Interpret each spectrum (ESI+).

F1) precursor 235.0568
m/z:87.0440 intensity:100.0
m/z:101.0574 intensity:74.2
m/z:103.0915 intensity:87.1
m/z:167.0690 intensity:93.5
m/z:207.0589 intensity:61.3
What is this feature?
Precursor ion composition C10H13F2O2S+; no structure assigned. Observed at 74 s.

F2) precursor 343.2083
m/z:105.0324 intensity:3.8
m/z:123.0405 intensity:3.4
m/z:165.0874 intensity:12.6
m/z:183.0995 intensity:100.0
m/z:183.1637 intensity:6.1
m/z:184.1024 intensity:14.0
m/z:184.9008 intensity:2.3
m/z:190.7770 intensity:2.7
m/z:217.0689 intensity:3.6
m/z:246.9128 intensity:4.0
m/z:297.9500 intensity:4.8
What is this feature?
Ion formula C16H32NaO6+; adduct and structure open. Observed at 79 s.

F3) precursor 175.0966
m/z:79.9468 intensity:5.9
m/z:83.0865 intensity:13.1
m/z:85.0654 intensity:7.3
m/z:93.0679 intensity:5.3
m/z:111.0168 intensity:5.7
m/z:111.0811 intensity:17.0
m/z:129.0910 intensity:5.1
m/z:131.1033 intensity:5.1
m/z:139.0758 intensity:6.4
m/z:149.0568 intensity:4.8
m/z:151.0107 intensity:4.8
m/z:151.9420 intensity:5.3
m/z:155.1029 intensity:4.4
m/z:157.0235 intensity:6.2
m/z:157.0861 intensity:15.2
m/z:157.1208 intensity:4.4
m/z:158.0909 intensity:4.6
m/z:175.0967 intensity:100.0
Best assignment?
C8H15O4+; most likely C8H14O4 as [M+H]+. No structure assigned. Observed at 159 s.
Candidates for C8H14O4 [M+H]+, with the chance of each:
  Suberic acid, O=C(O)CCCCCCC(=O)O 0.16
  none of these 0.84

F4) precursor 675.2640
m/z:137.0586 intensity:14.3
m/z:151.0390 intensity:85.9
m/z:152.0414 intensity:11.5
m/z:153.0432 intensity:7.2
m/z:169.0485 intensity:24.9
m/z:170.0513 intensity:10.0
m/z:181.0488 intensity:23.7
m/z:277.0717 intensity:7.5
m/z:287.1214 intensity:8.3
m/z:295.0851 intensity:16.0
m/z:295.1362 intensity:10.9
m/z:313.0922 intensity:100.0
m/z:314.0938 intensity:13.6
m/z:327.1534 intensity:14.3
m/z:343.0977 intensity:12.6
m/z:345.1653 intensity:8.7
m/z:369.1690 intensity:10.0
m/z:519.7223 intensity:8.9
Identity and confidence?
C34H43O14+; most likely C34H42O14 as [M+H]+. No structure assigned. Likely class: Lignan glycosides. Observed at 211 s.
Candidates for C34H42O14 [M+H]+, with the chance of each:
  COc1cc(CC(CO)C(CO)Cc2ccc(OC3OC(COC(=O)c4ccc(O)c(OC)c4)C(O)C(O)C3O)c(OC)c2)ccc1O 0.48
  none of these 0.52

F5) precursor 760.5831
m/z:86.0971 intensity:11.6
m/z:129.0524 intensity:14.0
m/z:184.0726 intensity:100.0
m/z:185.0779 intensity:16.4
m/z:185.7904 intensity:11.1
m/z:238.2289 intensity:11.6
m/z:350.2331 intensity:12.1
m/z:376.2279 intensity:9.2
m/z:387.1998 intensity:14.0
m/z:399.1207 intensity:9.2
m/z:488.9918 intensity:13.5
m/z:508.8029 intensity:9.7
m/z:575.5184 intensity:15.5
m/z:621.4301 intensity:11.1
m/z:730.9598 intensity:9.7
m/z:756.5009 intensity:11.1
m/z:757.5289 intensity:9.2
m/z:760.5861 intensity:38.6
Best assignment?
Level 3: PC 34:1 | C42H82NO8P | [M+H]+. Observed at 496 s.

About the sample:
Acquired on: maXis
Method: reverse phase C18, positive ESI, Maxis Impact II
Run type: blank
Dataset: Lululemon clothes study
Tags: clothes, beauty
